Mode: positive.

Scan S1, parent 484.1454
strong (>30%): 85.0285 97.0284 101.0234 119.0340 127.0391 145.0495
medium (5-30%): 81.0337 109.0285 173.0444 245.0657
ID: Fragment formulas: 145.0495 C6H9O4+, 101.0234 C4H5O3+, 85.0285 C4H5O2+. Likely formula C21H22O12 ([M+NH4]+, ion C21H26NO12+). RT = 180 s

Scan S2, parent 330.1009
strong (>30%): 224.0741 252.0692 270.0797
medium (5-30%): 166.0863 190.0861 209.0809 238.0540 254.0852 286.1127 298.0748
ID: Fragment formulas: 270.0797 C12H16NO4S+, 252.0692 C12H14NO3S+, 224.0741 C11H14NO2S+. Likely formula C14H19NO6S ([M+H]+, ion C14H20NO6S+). Class: Carboxylic acids and derivatives. RT = 182 s

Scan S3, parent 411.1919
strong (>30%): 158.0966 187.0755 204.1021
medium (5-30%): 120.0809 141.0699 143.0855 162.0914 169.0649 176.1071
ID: Assigned ions: 204.1021 C12H14NO2+, 187.0755 C12H11O2+, 169.0649 C12H9O+, 158.0966 C11H12N+. Likely formula C23H26N2O5 ([M+H]+, ion C23H27N2O5+). Class: Carboxylic acids and derivatives. RT = 185 s

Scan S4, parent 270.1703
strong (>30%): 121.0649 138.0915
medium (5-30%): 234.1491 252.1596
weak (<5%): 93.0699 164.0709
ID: Peaks explained: 252.1596 C14H22NO3+, 138.0915 C8H12NO+, 121.0649 C8H9O+. Likely formula C14H23NO4 ([M+H]+, ion C14H24NO4+). RT = 185 s

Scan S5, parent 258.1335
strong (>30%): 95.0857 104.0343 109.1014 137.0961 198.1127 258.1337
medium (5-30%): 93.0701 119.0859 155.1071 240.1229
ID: Main product ions: 137.0961 C9H13O+, 109.1014 C8H13+, 104.0343 C3H6NO3+, 95.0857 C7H11+. Likely formula C12H19NO5 ([M+H]+, ion C12H20NO5+). Class: Carboxylic acids and derivatives. RT = 186 s

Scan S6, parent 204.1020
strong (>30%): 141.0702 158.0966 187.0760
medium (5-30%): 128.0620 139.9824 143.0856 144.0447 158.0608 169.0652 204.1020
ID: Peaks explained: 158.0966 C11H12N+, 141.0702 C11H9+. Ion formula C12H14NO2+; adduct and structure open. May be an in-source fragment of S3. RT = 186 s

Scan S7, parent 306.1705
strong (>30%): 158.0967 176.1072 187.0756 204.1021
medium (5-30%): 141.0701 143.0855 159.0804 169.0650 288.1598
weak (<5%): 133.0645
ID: Main product ions: 187.0756 C12H11O2+, 176.1072 C11H14NO+, 158.0967 C11H12N+. Likely formula C17H23NO4 ([M+H]+, ion C17H24NO4+). RT = 186 s

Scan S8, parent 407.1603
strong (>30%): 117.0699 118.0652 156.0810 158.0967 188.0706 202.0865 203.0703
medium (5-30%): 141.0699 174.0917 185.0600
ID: Ion formula C23H23N2O5+; adduct and structure open. This ion alone may not settle the call. RT = 190 s

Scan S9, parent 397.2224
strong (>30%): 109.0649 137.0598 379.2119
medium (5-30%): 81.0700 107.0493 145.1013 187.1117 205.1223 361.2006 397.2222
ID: Fragment formulas: 379.2119 C21H31O6+, 361.2006 C21H29O5+, 145.1013 C11H13+, 137.0598 C8H9O2+, 109.0649 C7H9O+, 81.0700 C6H9+. Ion formula C21H33O7+; adduct and structure open. RT = 192 s

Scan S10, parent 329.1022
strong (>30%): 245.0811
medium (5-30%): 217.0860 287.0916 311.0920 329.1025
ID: Fragments: 311.0920 C18H15O5+, 287.0916 C16H15O5+, 245.0811 C14H13O4+, 217.0860 C13H13O3+. Likely formula C18H16O6 ([M+H]+, ion C18H17O6+). RT = 194 s

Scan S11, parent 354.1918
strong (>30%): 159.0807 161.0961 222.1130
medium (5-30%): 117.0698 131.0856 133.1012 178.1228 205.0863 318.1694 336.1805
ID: Assigned ions: 222.1130 C12H16NO3+, 161.0961 C11H13O+, 159.0807 C11H11O+. Likely formula C18H27NO6 ([M+H]+, ion C18H28NO6+). RT = 195 s

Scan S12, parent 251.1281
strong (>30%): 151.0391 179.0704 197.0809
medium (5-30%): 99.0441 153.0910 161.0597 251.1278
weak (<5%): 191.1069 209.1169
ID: Fragment formulas: 197.0809 C10H13O4+, 179.0704 C10H11O3+, 151.0391 C8H7O3+. Likely formula C14H18O4 ([M+H]+, ion C14H19O4+). RT = 196 s

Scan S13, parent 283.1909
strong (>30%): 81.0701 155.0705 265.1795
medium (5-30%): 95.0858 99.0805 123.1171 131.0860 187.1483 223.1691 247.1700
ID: Main product ions: 265.1795 C16H25O3+, 247.1700 C16H23O2+, 187.1483 C14H19+, 155.0705 C8H11O3+, 95.0858 C7H11+, 81.0701 C6H9+. Ion formula C16H27O4+; adduct and structure open. RT = 200 s

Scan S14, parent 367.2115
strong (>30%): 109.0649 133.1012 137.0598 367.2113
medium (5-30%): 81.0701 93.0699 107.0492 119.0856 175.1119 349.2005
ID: Main product ions: 137.0598 C8H9O2+, 133.1012 C10H13+, 109.0649 C7H9O+. Ion formula C20H31O6+; adduct and structure open. RT = 201 s

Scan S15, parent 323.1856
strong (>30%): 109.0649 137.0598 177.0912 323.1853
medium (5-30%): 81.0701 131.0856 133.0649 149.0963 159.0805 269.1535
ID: Fragments: 177.0912 C11H13O2+, 137.0598 C8H9O2+, 109.0649 C7H9O+. Ion formula C18H27O5+; adduct and structure open. RT = 208 s

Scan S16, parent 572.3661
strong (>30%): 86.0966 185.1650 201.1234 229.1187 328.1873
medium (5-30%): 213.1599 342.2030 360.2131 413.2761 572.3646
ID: Fragments: 201.1234 C9H17N2O3+, 86.0966 C5H12N+. Likely formula C27H49N5O8 ([M+H]+, ion C27H50N5O8+). RT = 209 s

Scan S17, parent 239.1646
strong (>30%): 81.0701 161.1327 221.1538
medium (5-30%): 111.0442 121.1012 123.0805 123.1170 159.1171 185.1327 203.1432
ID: Fragments: 221.1538 C14H21O2+, 161.1327 C12H17+, 111.0442 C6H7O2+, 81.0701 C6H9+. Likely formula C14H22O3 ([M+H]+, ion C14H23O3+). RT = 211 s

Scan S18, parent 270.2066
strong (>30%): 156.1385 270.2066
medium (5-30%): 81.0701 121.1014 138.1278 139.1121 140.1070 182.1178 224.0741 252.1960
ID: Main product ions: 252.1960 C15H26NO2+, 156.1385 C9H18NO+. Likely formula C15H27NO3 ([M+H]+, ion C15H28NO3+). RT = 212 s

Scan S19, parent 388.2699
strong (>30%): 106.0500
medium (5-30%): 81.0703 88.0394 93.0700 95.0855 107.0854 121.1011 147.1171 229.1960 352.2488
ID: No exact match. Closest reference: FA 17:1 amide of serine ([M+H]+ 356.2795), shifted by +31.9898 (+O2). So [M+H]+ of C20H37NO6. Treat the relationship as a lead only. RT = 215 s

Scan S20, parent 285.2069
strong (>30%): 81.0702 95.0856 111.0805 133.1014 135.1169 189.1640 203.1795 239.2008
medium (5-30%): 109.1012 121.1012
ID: Peaks explained: 239.2008 C15H27O2+, 203.1795 C15H23+, 135.1169 C10H15+, 111.0805 C7H11O+, 95.0856 C7H11+, 81.0702 C6H9+. Level 4: C16H28O4 | [M+H]+. RT = 224 s

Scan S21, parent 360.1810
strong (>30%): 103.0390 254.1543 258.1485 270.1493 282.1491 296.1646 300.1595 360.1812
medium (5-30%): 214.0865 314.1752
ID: Likely formula C20H25NO5 ([M+H]+, ion C20H26NO5+). RT = 230 s

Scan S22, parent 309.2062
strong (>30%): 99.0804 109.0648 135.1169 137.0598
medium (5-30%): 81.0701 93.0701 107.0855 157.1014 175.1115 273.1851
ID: Fragment formulas: 137.0598 C8H9O2+, 135.1169 C10H15+, 109.0648 C7H9O+. Ion formula C18H29O4+; adduct and structure open. RT = 233 s

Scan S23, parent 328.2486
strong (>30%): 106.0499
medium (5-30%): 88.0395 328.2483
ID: Peaks explained: 106.0499 C3H8NO3+, 88.0395 C3H6NO2+. Likely formula C18H33NO4 ([M+H]+, ion C18H34NO4+). Class: Carboxylic acids and derivatives. RT = 238 s

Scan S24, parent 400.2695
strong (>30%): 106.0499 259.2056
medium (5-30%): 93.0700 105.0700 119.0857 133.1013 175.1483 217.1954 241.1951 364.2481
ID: Assigned ions: 259.2056 C18H27O+, 217.1954 C16H25+, 106.0499 C3H8NO3+. Likely formula C21H37NO6 ([M+H]+, ion C21H38NO6+). RT = 238 s

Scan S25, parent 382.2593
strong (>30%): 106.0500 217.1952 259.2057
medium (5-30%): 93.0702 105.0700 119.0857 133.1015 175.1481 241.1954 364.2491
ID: Main product ions: 259.2057 C18H27O+, 217.1952 C16H25+, 106.0500 C3H8NO3+. Likely formula C21H35NO5 ([M+H]+, ion C21H36NO5+). RT = 239 s

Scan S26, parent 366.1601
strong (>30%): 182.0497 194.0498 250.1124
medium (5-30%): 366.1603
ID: Assigned ions: 250.1124 C11H16N5S+, 182.0497 C6H8N5S+. Likely formula C16H23N5O3S ([M+H]+, ion C16H24N5O3S+). Class: Purine nucleosides. RT = 244 s.
Chance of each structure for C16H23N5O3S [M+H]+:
- CSc1nc(NCC=C(C)C)c2ncn(C3CC(O)C(CO)O3)c2n1 (in silico) 19%
- not listed 81%

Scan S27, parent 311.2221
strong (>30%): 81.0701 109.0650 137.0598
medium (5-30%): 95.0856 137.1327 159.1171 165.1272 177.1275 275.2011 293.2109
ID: Peaks explained: 137.0598 C8H9O2+, 109.0650 C7H9O+, 81.0701 C6H9+. Ion formula C18H31O4+; adduct and structure open. RT = 245 s

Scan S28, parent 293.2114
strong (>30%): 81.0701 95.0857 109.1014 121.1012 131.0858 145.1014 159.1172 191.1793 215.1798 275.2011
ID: Peaks explained: 275.2011 C18H27O2+, 215.1798 C16H23+, 121.1012 C9H13+. Ion formula C18H29O3+; adduct and structure open. Co-elutes with S27, which gives this ion as a fragment: possibly formed in the source. RT = 247 s

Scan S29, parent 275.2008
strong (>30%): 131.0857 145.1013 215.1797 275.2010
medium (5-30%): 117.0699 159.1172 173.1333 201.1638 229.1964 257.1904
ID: Main product ions: 215.1797 C16H23+, 145.1013 C11H13+, 131.0857 C10H11+. Ion formula C18H27O2+; adduct and structure open. May be an in-source fragment of S27. RT = 247 s

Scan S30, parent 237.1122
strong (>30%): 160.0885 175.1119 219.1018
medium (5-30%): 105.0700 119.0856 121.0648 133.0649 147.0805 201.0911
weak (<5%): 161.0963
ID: Peaks explained: 219.1018 C13H15O3+, 175.1119 C12H15O+, 105.0700 C8H9+. Likely formula C13H16O4 ([M+H]+, ion C13H17O4+). RT = 250 s

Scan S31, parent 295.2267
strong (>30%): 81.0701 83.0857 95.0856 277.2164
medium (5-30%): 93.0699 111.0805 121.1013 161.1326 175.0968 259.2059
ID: Fragment formulas: 277.2164 C18H29O2+, 111.0805 C7H11O+, 95.0856 C7H11+, 93.0699 C7H9+, 83.0857 C6H11+, 81.0701 C6H9+. Ion formula C18H31O3+; adduct and structure open. RT = 252 s

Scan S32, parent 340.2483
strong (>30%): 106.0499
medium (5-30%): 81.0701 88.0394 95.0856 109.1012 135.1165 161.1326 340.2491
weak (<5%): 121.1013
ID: Peaks explained: 106.0499 C3H8NO3+, 95.0856 C7H11+, 88.0394 C3H6NO2+, 81.0701 C6H9+. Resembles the [M+H]+ spectrum of FA 18:2 amide of serine (m/z 368.2795); the precursor differs by -C2H4. So [M+H]+ of C19H33NO4. Probably C2H4 fewer (chain two carbons shorter); the site is not known. RT = 253 s

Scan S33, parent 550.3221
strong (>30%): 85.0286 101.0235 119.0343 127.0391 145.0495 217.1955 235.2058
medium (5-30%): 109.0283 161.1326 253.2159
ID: Peaks explained: 235.2058 C16H27O+, 145.0495 C6H9O4+, 127.0391 C6H7O3+, 119.0343 C4H7O4+, 101.0235 C4H5O3+, 85.0286 C4H5O2+. Likely formula C26H44O11 ([M+NH4]+, ion C26H48NO11+). RT = 254 s

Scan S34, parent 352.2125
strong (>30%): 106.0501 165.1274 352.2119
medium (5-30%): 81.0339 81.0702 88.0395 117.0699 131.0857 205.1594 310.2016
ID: Assigned ions: 310.2016 C17H28NO4+, 165.1274 C11H17O+, 106.0501 C3H8NO3+. Ion formula C19H30NO5+; adduct and structure open. RT = 258 s

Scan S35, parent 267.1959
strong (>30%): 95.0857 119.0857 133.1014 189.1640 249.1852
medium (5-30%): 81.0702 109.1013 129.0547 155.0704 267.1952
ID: Assigned ions: 249.1852 C16H25O2+, 189.1640 C14H21+. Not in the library, but it fragments like 4-hydroxy-6-[2-(2-methyl-1,2,4a,5,6,7,8,8a-octahydronaphthalen-1-yl)ethyl]oxan-2-one (CC1C=CC2CCCCC2C1CCC1CC(O)CC(=O)O1) offset by -26.0157 = -C2H2. Formula C16H26O3, [M+H]+. The formula is firmer than the structure. RT = 259 s

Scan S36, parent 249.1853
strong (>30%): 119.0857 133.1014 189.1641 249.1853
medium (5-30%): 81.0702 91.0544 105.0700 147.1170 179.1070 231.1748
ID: Assigned ions: 189.1641 C14H21+, 119.0857 C9H11+. Ion formula C16H25O2+; adduct and structure open. Co-elutes with S35, which gives this ion as a fragment: possibly formed in the source. RT = 260 s

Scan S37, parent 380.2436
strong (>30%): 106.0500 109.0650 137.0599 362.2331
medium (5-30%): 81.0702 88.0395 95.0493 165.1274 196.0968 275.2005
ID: Assigned ions: 362.2331 C21H32NO4+, 137.0599 C8H9O2+. Ion formula C21H34NO5+; adduct and structure open. RT = 264 s

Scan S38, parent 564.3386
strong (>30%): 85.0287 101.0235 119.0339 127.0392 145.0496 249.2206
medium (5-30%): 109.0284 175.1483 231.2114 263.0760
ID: Assigned ions: 249.2206 C17H29O+, 145.0496 C6H9O4+, 127.0392 C6H7O3+, 119.0339 C4H7O4+, 101.0235 C4H5O3+, 85.0287 C4H5O2+. Likely formula C27H46O11 ([M+NH4]+, ion C27H50NO11+). RT = 266 s

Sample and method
Organism or sample type: Bacillus subtilis
Acquired on: Q Exactive
Dataset: Bacillus-Fungus interaction IV
Repository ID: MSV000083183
